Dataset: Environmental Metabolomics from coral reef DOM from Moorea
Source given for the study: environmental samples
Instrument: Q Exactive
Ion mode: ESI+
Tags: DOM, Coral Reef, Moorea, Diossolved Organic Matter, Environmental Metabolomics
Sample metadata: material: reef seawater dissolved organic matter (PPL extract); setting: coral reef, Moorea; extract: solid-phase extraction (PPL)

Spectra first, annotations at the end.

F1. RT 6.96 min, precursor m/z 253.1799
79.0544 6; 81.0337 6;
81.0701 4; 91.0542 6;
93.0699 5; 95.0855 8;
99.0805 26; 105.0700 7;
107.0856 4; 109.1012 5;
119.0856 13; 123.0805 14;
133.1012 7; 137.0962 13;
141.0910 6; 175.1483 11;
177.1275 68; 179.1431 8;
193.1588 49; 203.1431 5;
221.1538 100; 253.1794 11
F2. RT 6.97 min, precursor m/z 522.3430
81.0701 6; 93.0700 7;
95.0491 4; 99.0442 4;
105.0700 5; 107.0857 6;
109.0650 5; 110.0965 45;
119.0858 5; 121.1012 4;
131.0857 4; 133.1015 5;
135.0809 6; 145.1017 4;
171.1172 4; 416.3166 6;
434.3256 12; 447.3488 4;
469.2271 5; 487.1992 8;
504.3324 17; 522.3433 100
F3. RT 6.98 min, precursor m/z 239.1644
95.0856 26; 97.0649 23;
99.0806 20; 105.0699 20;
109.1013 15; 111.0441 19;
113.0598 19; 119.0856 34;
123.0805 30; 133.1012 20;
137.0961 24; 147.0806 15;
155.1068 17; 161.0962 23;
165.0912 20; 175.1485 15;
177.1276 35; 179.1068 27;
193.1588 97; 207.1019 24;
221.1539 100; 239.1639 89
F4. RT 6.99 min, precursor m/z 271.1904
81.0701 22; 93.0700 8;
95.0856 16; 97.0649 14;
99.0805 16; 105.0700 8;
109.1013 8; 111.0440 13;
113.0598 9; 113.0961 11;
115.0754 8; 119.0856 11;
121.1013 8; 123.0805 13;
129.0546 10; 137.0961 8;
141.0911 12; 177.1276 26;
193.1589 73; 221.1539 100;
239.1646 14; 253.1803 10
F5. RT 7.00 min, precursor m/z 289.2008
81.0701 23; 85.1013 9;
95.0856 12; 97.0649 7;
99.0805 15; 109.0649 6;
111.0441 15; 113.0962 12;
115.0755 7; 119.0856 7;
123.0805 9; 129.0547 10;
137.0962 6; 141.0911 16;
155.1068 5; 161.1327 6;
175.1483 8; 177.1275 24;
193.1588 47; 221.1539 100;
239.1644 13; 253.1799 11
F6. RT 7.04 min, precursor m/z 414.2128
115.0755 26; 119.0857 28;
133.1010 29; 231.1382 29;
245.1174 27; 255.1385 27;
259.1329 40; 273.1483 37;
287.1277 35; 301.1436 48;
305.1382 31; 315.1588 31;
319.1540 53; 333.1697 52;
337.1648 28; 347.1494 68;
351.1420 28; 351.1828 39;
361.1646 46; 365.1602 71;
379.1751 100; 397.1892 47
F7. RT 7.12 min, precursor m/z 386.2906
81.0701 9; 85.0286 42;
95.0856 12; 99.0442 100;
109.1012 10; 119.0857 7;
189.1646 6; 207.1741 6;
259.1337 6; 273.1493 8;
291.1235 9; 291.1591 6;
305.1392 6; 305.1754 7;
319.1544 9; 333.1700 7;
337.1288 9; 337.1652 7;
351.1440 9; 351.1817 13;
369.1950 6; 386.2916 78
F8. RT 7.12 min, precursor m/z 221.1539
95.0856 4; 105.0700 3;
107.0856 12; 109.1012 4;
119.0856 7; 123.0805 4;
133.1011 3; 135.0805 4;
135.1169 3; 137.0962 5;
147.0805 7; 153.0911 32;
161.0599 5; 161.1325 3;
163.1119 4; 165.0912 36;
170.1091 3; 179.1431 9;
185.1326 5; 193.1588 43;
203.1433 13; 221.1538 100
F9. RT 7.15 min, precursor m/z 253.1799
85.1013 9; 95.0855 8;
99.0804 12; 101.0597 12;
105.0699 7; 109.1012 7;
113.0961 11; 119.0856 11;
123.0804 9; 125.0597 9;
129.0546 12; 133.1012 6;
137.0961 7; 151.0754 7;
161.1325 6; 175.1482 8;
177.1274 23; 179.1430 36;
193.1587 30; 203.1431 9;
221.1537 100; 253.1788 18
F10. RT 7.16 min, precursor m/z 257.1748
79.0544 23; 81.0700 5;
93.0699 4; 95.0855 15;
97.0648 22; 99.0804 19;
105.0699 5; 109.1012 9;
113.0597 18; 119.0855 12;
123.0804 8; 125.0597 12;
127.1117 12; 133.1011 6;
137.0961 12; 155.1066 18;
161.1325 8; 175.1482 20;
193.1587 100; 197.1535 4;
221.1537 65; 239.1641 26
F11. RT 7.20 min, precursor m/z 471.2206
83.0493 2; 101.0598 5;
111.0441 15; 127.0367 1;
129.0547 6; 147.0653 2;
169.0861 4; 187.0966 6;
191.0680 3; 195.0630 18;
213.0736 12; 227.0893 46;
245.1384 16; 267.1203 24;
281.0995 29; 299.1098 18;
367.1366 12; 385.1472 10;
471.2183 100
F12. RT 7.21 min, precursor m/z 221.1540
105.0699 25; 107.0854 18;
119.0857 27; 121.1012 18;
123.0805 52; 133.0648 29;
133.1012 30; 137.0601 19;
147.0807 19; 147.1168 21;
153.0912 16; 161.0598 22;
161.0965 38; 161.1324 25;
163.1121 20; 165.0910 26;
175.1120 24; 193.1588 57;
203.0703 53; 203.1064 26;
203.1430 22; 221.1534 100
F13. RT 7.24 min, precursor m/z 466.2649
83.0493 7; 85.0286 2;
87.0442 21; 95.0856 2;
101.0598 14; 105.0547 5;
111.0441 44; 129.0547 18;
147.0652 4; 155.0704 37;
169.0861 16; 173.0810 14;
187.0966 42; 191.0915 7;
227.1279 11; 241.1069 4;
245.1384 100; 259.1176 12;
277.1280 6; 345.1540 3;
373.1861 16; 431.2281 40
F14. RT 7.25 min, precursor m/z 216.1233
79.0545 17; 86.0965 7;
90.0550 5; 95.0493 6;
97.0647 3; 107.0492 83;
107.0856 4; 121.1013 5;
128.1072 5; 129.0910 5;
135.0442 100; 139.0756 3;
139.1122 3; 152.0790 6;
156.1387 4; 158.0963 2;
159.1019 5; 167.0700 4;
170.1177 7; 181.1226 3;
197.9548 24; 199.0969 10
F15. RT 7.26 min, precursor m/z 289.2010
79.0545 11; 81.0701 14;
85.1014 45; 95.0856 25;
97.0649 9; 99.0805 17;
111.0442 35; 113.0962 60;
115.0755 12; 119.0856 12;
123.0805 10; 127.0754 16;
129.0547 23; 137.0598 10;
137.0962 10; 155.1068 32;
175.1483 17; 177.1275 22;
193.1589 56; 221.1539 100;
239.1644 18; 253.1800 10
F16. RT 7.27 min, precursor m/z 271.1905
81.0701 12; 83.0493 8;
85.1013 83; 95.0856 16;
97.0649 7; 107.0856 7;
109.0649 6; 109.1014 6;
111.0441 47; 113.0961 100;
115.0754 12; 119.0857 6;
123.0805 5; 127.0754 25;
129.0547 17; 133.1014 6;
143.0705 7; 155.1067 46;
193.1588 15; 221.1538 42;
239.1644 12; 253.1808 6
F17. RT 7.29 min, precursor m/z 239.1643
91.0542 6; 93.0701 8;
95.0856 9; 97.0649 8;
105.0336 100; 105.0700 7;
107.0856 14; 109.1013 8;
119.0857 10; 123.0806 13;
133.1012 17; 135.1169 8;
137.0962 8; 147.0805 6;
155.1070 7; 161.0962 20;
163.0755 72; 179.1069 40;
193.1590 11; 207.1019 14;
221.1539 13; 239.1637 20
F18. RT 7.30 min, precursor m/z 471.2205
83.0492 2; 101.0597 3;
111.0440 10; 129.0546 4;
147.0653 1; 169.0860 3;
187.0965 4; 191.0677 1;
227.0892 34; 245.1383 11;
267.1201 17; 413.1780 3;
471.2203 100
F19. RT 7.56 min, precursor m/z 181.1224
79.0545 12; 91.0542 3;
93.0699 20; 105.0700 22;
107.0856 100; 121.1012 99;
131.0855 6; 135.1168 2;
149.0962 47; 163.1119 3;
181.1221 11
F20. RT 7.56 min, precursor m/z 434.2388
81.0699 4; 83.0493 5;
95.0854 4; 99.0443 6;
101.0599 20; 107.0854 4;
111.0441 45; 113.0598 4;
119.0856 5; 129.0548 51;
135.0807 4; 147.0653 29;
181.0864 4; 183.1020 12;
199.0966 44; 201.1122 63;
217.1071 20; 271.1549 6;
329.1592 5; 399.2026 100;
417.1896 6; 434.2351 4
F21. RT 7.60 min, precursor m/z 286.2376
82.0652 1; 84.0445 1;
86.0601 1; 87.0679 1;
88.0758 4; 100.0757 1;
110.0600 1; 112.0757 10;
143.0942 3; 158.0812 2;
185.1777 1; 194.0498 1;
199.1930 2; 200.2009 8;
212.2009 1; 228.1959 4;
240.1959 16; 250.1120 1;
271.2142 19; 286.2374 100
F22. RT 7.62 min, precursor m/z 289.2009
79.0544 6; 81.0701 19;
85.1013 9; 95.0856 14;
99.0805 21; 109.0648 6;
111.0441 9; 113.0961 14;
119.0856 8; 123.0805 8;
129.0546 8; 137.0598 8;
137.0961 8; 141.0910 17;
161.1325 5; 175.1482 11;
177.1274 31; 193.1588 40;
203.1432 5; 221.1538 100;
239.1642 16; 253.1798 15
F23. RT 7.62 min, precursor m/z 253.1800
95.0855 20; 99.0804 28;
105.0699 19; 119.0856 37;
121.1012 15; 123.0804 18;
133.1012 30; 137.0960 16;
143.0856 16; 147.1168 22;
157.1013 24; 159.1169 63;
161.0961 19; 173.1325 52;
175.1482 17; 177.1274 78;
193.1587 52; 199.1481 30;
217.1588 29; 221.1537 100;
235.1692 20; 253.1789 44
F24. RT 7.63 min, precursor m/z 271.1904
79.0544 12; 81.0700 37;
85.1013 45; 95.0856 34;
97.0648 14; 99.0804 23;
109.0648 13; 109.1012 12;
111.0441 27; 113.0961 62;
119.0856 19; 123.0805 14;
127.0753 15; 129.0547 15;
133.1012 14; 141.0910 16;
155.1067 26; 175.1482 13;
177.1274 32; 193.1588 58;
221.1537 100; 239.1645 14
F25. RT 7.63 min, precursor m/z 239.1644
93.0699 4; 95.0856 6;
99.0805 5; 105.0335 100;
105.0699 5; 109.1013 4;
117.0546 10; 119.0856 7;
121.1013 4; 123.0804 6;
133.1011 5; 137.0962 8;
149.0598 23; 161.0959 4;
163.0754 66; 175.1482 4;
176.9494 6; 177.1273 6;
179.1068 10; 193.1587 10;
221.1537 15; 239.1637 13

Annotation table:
F1 (253.1799): Likely formula C15H24O3 ([M+H]+, ion C15H25O3+).
Annotated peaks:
253.1794 C15H25O3+ precursor
221.1538 C14H21O2+ (CH4O lost)
203.1431 C14H19O+ (CH6O2 lost)
193.1588 C13H21O+ (C2H4O2 lost)
179.1431 C12H19O+ (C3H6O2 lost)
177.1275 C12H17O+ (C3H8O2 lost)
175.1483 C13H19+ (C2H6O3 lost)
141.0910 C8H13O2+
137.0962 C9H13O+
133.1012 C10H13+
123.0805 C8H11O+
119.0856 C9H11+
109.1012 C8H13+
105.0700 C8H9+
99.0805 C6H11O+
95.0855 C7H11+
93.0699 C7H9+
91.0542 C7H7+
81.0701 C6H9+
81.0337 C5H5O+
79.0544 C6H7+
F2 (522.3430): The ion is C29H48NO7+.
Annotated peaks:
522.3433 C29H48NO7+ precursor
504.3324 C29H46NO6+ (H2O lost)
434.3256 C26H44NO4+ (C3H4O3 lost)
416.3166 C26H42NO3+
171.1172 C13H15+
145.1017 C11H13+
135.0809 C9H11O+
133.1015 C10H13+
131.0857 C10H11+
121.1012 C9H13+
119.0858 C9H11+
110.0965 C7H12N+
109.0650 C7H9O+
107.0857 C8H11+
105.0700 C8H9+
99.0442 C5H7O2+
95.0491 C6H7O+
93.0700 C7H9+
81.0701 C6H9+
F3 (239.1644): The ion is C14H23O3+.
Annotated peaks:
239.1639 C14H23O3+ precursor
221.1539 C14H21O2+ (H2O lost)
193.1588 C13H21O+ (CH2O2 lost)
179.1068 C11H15O2+ (C3H8O lost)
177.1276 C12H17O+ (C2H6O2 lost)
175.1485 C13H19+ (CH2O2 + H2O lost)
165.0912 C10H13O2+ (C4H10O lost)
161.0962 C11H13O+ (C3H10O2 lost)
155.1068 C9H15O2+ (C5H8O lost)
137.0961 C9H13O+
133.1012 C10H13+
123.0805 C8H11O+
119.0856 C9H11+
113.0598 C6H9O2+
111.0441 C6H7O2+
109.1013 C8H13+
105.0699 C8H9+
99.0806 C6H11O+
97.0649 C6H9O+
95.0856 C7H11+
F4 (271.1904): Likely formula C15H26O4 ([M+H]+, ion C15H27O4+).
Annotated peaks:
253.1803 C15H25O3+ (H2O lost)
239.1646 C14H23O3+ (CH4O lost)
221.1539 C14H21O2+ (CH6O2 lost)
193.1589 C13H21O+ (C2H6O3 lost)
177.1276 C12H17O+ (C3H10O3 lost)
141.0911 C8H13O2+
137.0961 C9H13O+
129.0546 C6H9O3+
123.0805 C8H11O+
121.1013 C9H13+
119.0856 C9H11+
115.0754 C6H11O2+
113.0961 C7H13O+
113.0598 C6H9O2+
111.0440 C6H7O2+
109.1013 C8H13+
105.0700 C8H9+
99.0805 C6H11O+
97.0649 C6H9O+
95.0856 C7H11+
93.0700 C7H9+
81.0701 C6H9+
F5 (289.2008): Likely formula C15H28O5 ([M+H]+, ion C15H29O5+).
Annotated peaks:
253.1799 C15H25O3+ (2 H2O lost)
239.1644 C14H23O3+ (CH6O2 lost)
221.1539 C14H21O2+ (CH8O3 lost)
193.1588 C13H21O+ (C2H8O4 lost)
177.1275 C12H17O+
175.1483 C13H19+
161.1327 C12H17+
155.1068 C9H15O2+
141.0911 C8H13O2+
137.0962 C9H13O+
129.0547 C6H9O3+
123.0805 C8H11O+
119.0856 C9H11+
115.0755 C6H11O2+
113.0962 C7H13O+
111.0441 C6H7O2+
109.0649 C7H9O+
99.0805 C6H11O+
97.0649 C6H9O+
95.0856 C7H11+
85.1013 C6H13+
81.0701 C6H9+
F6 (414.2128): Likely formula C20H28O8 ([M+NH4]+, ion C20H32NO8+).
Annotated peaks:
379.1751 C20H27O7+ (H2O + NH3 lost)
365.1602 C19H25O7+ (CH7NO lost)
361.1646 C20H25O6+ (2 H2O + NH3 lost)
347.1494 C19H23O6+ (CH9NO2 lost)
337.1648 C18H25O6+ (C2H7NO2 lost)
333.1697 C19H25O5+ (CH7NO3 lost)
319.1540 C18H23O5+ (C2H9NO3 lost)
315.1588 C19H23O4+ (CH9NO4 lost)
305.1382 C17H21O5+
301.1436 C18H21O4+
287.1277 C17H19O4+
273.1483 C17H21O3+
255.1385 C17H19O2+
231.1382 C15H19O2+
133.1010 C10H13+
119.0857 C9H11+
115.0755 C6H11O2+
F7 (386.2906): The ion is C21H40NO5+.
Annotated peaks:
386.2916 C21H40NO5+ precursor
207.1741 C14H23O+
189.1646 C14H21+
119.0857 C9H11+
109.1012 C8H13+
99.0442 C5H7O2+
95.0856 C7H11+
85.0286 C4H5O2+
81.0701 C6H9+
F8 (221.1539): The ion is C14H21O2+.
Annotated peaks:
221.1538 C14H21O2+ precursor
203.1433 C14H19O+ (H2O lost)
193.1588 C13H21O+ (CO lost)
185.1326 C14H17+ (2 H2O lost)
179.1431 C12H19O+ (C2H2O lost)
165.0912 C10H13O2+ (C4H8 lost)
163.1119 C11H15O+ (C3H6O lost)
161.1325 C12H17+ (C2H4O2 lost)
153.0911 C9H13O2+ (C5H8 lost)
147.0805 C10H11O+ (C4H10O lost)
137.0962 C9H13O+ (C5H8O lost)
135.1169 C10H15+ (C4H6O2 lost)
135.0805 C9H11O+ (C5H10O lost)
133.1011 C10H13+ (C4H8O2 lost)
123.0805 C8H11O+ (C6H10O lost)
119.0856 C9H11+
109.1012 C8H13+
107.0856 C8H11+
105.0700 C8H9+
95.0856 C7H11+
F9 (253.1799): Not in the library, but it fragments like Methyl jasmonate (CCC=CCC1C(=O)CCC1CC(=O)OC) offset by +28.0313 = +C2H4. So [M+H]+ of C15H24O3. Treat the relationship as a lead only.
Annotated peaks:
253.1788 C15H25O3+ precursor
221.1537 C14H21O2+ (CH4O lost)
203.1431 C14H19O+ (CH6O2 lost)
193.1587 C13H21O+ (C2H4O2 lost)
179.1430 C12H19O+ (C3H6O2 lost)
177.1274 C12H17O+ (C3H8O2 lost)
175.1482 C13H19+ (C2H6O3 lost)
161.1325 C12H17+ (C3H8O3 lost)
151.0754 C9H11O2+
137.0961 C9H13O+
133.1012 C10H13+
123.0804 C8H11O+
119.0856 C9H11+
113.0961 C7H13O+
109.1012 C8H13+
105.0699 C8H9+
95.0855 C7H11+
85.1013 C6H13+
F10 (257.1748): The ion is C14H25O4+.
Annotated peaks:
239.1641 C14H23O3+ (H2O lost)
221.1537 C14H21O2+ (2 H2O lost)
197.1535 C12H21O2+ (C2H4O2 lost)
193.1587 C13H21O+ (CH2O2 + H2O lost)
175.1482 C13H19+ (CH6O4 lost)
161.1325 C12H17+ (C2H8O4 lost)
155.1066 C9H15O2+
137.0961 C9H13O+
133.1011 C10H13+
127.1117 C8H15O+
125.0597 C7H9O2+
123.0804 C8H11O+
119.0855 C9H11+
113.0597 C6H9O2+
109.1012 C8H13+
105.0699 C8H9+
99.0804 C6H11O+
97.0648 C6H9O+
95.0855 C7H11+
93.0699 C7H9+
81.0700 C6H9+
79.0544 C6H7+
F11 (471.2206): Likely formula C21H36O10 ([M+Na]+, ion C21H36NaO10+).
Annotated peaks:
471.2183 C21H36NaO10+ precursor
385.1472 C16H26NaO9+ (C5H10O lost)
367.1366 C16H24NaO8+
299.1098 C12H20NaO7+
281.0995 C12H18NaO6+
267.1203 C12H20NaO5+
245.1384 C12H21O5+
227.0893 C9H16NaO5+
213.0736 C8H14NaO5+
195.0630 C8H12NaO4+
191.0680 C9H12NaO3+
187.0966 C9H15O4+
169.0861 C9H13O3+
129.0547 C6H9O3+
111.0441 C6H7O2+
101.0598 C5H9O2+
83.0493 C5H7O+
F12 (221.1540): The ion is C14H21O2+.
Annotated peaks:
221.1534 C14H21O2+ precursor
203.1430 C14H19O+ (H2O lost)
193.1588 C13H21O+ (CO lost)
175.1120 C12H15O+ (C2H6O lost)
165.0910 C10H13O2+ (C4H8 lost)
163.1121 C11H15O+ (C3H6O lost)
161.1324 C12H17+ (C2H4O2 lost)
161.0965 C11H13O+ (C3H8O lost)
153.0912 C9H13O2+ (C5H8 lost)
147.1168 C11H15+ (C3H6O2 lost)
147.0807 C10H11O+ (C4H10O lost)
137.0601 C8H9O2+ (C6H12 lost)
133.1012 C10H13+ (C4H8O2 lost)
133.0648 C9H9O+ (C5H12O lost)
123.0805 C8H11O+ (C6H10O lost)
121.1012 C9H13+
119.0857 C9H11+
107.0854 C8H11+
105.0699 C8H9+
F13 (466.2649): Likely formula C21H36O10 ([M+NH4]+, ion C21H40NO10+).
Annotated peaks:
431.2281 C21H35O9+ (H2O + NH3 lost)
373.1861 C18H29O8+ (C3H11NO2 lost)
277.1280 C12H21O7+
259.1176 C12H19O6+
245.1384 C12H21O5+
227.1279 C12H19O4+
191.0915 C8H15O5+
187.0966 C9H15O4+
173.0810 C8H13O4+
169.0861 C9H13O3+
155.0704 C8H11O3+
147.0652 C6H11O4+
129.0547 C6H9O3+
111.0441 C6H7O2+
105.0547 C4H9O3+
101.0598 C5H9O2+
87.0442 C4H7O2+
83.0493 C5H7O+
F14 (216.1233): Likely formula C10H14O4 ([M+NH4]+, ion C10H18NO4+).
Annotated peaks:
199.0969 C10H15O4+ (NH3 lost)
170.1177 C9H16NO2+ (CH2O2 lost)
167.0700 C9H11O3+ (CH7NO lost)
159.1019 C8H15O3+ (C2H3NO lost)
135.0442 C8H7O2+ (C2H11NO2 lost)
129.0910 C7H13O2+ (C3H5NO2 lost)
121.1013 C9H13+ (CH5NO4 lost)
107.0492 C7H7O+
95.0493 C6H7O+
79.0545 C6H7+
F15 (289.2010): Likely formula C15H28O5 ([M+H]+, ion C15H29O5+).
Annotated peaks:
253.1800 C15H25O3+ (2 H2O lost)
239.1644 C14H23O3+ (CH6O2 lost)
221.1539 C14H21O2+ (CH8O3 lost)
193.1589 C13H21O+ (C2H8O4 lost)
177.1275 C12H17O+
175.1483 C13H19+
155.1068 C9H15O2+
137.0962 C9H13O+
137.0598 C8H9O2+
129.0547 C6H9O3+
127.0754 C7H11O2+
123.0805 C8H11O+
119.0856 C9H11+
115.0755 C6H11O2+
113.0962 C7H13O+
111.0442 C6H7O2+
99.0805 C6H11O+
97.0649 C6H9O+
95.0856 C7H11+
85.1014 C6H13+
81.0701 C6H9+
79.0545 C6H7+
F16 (271.1905): Likely formula C15H26O4 ([M+H]+, ion C15H27O4+).
Annotated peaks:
253.1808 C15H25O3+ (H2O lost)
239.1644 C14H23O3+ (CH4O lost)
221.1538 C14H21O2+ (CH6O2 lost)
193.1588 C13H21O+ (C2H6O3 lost)
155.1067 C9H15O2+
143.0705 C7H11O3+
133.1014 C10H13+
129.0547 C6H9O3+
127.0754 C7H11O2+
123.0805 C8H11O+
119.0857 C9H11+
115.0754 C6H11O2+
113.0961 C7H13O+
111.0441 C6H7O2+
109.1014 C8H13+
109.0649 C7H9O+
107.0856 C8H11+
97.0649 C6H9O+
95.0856 C7H11+
85.1013 C6H13+
83.0493 C5H7O+
81.0701 C6H9+
F17 (239.1643): The ion is C14H23O3+.
Annotated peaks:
239.1637 C14H23O3+ precursor
221.1539 C14H21O2+ (H2O lost)
193.1590 C13H21O+ (CH2O2 lost)
179.1069 C11H15O2+ (C3H8O lost)
161.0962 C11H13O+ (C3H10O2 lost)
155.1070 C9H15O2+ (C5H8O lost)
137.0962 C9H13O+
135.1169 C10H15+
133.1012 C10H13+
123.0806 C8H11O+
119.0857 C9H11+
109.1013 C8H13+
107.0856 C8H11+
105.0700 C8H9+
105.0336 C7H5O+
97.0649 C6H9O+
95.0856 C7H11+
93.0701 C7H9+
91.0542 C7H7+
F18 (471.2205): Likely formula C21H36O10 ([M+Na]+, ion C21H36NaO10+).
Annotated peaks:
471.2203 C21H36NaO10+ precursor
413.1780 C18H30NaO9+ (C3H6O lost)
267.1201 C12H20NaO5+
245.1383 C12H21O5+
227.0892 C9H16NaO5+
187.0965 C9H15O4+
169.0860 C9H13O3+
129.0546 C6H9O3+
111.0440 C6H7O2+
101.0597 C5H9O2+
83.0492 C5H7O+
F19 (181.1224): The ion is C11H17O2+.
Annotated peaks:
181.1221 C11H17O2+ precursor
149.0962 C10H13O+ (CH4O lost)
131.0855 C10H11+ (CH6O2 lost)
121.1012 C9H13+ (C2H4O2 lost)
107.0856 C8H11+ (C3H6O2 lost)
105.0700 C8H9+ (C3H8O2 lost)
93.0699 C7H9+ (C4H8O2 lost)
79.0545 C6H7+
F20 (434.2388): Likely formula C20H32O9 ([M+NH4]+, ion C20H36NO9+).
Annotated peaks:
434.2351 C20H36NO9+ precursor
399.2026 C20H31O8+ (H2O + NH3 lost)
329.1592 C16H25O7+
271.1549 C14H23O5+
217.1071 C10H17O5+
201.1122 C10H17O4+
199.0966 C10H15O4+
183.1020 C10H15O3+
147.0653 C6H11O4+
135.0807 C9H11O+
129.0548 C6H9O3+
119.0856 C9H11+
113.0598 C6H9O2+
111.0441 C6H7O2+
107.0854 C8H11+
101.0599 C5H9O2+
99.0443 C5H7O2+
83.0493 C5H7O+
81.0699 C6H9+
F21 (286.2376): Ion formula probably C16H32NO3+.
Annotated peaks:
286.2374 C16H32NO3+ precursor
240.1959 C14H26NO2+ (C2H6O lost)
228.1959 C13H26NO2+ (C3H6O lost)
200.2009 C12H26NO+ (C4H6O2 lost)
158.0812 C7H12NO3+
112.0757 C6H10NO+
100.0757 C5H10NO+
88.0758 C4H10NO+
86.0601 C4H8NO+
82.0652 C5H8N+
F22 (289.2009): Likely formula C15H28O5 ([M+H]+, ion C15H29O5+).
Annotated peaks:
253.1798 C15H25O3+ (2 H2O lost)
239.1642 C14H23O3+ (CH6O2 lost)
221.1538 C14H21O2+ (CH8O3 lost)
203.1432 C14H19O+ (CH10O4 lost)
193.1588 C13H21O+ (C2H8O4 lost)
177.1274 C12H17O+
175.1482 C13H19+
161.1325 C12H17+
141.0910 C8H13O2+
137.0961 C9H13O+
137.0598 C8H9O2+
129.0546 C6H9O3+
123.0805 C8H11O+
119.0856 C9H11+
113.0961 C7H13O+
111.0441 C6H7O2+
109.0648 C7H9O+
99.0805 C6H11O+
95.0856 C7H11+
85.1013 C6H13+
81.0701 C6H9+
79.0544 C6H7+
F23 (253.1800): The ion is C15H25O3+.
Annotated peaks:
253.1789 C15H25O3+ precursor
235.1692 C15H23O2+ (H2O lost)
221.1537 C14H21O2+ (CH4O lost)
217.1588 C15H21O+ (2 H2O lost)
199.1481 C15H19+ (3 H2O lost)
193.1587 C13H21O+ (C2H4O2 lost)
177.1274 C12H17O+ (C3H8O2 lost)
175.1482 C13H19+ (C2H6O3 lost)
173.1325 C13H17+ (C2H8O3 lost)
159.1169 C12H15+ (C3H10O3 lost)
157.1013 C12H13+ (C3H12O3 lost)
147.1168 C11H15+
137.0960 C9H13O+
133.1012 C10H13+
123.0804 C8H11O+
121.1012 C9H13+
119.0856 C9H11+
105.0699 C8H9+
99.0804 C6H11O+
95.0855 C7H11+
F24 (271.1904): Likely formula C15H26O4 ([M+H]+, ion C15H27O4+).
Annotated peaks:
239.1645 C14H23O3+ (CH4O lost)
221.1537 C14H21O2+ (CH6O2 lost)
193.1588 C13H21O+ (C2H6O3 lost)
177.1274 C12H17O+ (C3H10O3 lost)
175.1482 C13H19+ (C2H8O4 lost)
155.1067 C9H15O2+
141.0910 C8H13O2+
133.1012 C10H13+
129.0547 C6H9O3+
127.0753 C7H11O2+
123.0805 C8H11O+
119.0856 C9H11+
113.0961 C7H13O+
111.0441 C6H7O2+
109.1012 C8H13+
109.0648 C7H9O+
99.0804 C6H11O+
97.0648 C6H9O+
95.0856 C7H11+
85.1013 C6H13+
81.0700 C6H9+
79.0544 C6H7+
F25 (239.1644): The ion is C14H23O3+.
Annotated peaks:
239.1637 C14H23O3+ precursor
221.1537 C14H21O2+ (H2O lost)
193.1587 C13H21O+ (CH2O2 lost)
179.1068 C11H15O2+ (C3H8O lost)
177.1273 C12H17O+ (C2H6O2 lost)
175.1482 C13H19+ (CH2O2 + H2O lost)
161.0959 C11H13O+ (C3H10O2 lost)
137.0962 C9H13O+
133.1011 C10H13+
123.0804 C8H11O+
121.1013 C9H13+
119.0856 C9H11+
117.0546 C5H9O3+
109.1013 C8H13+
105.0699 C8H9+
105.0335 C7H5O+
99.0805 C6H11O+
95.0856 C7H11+
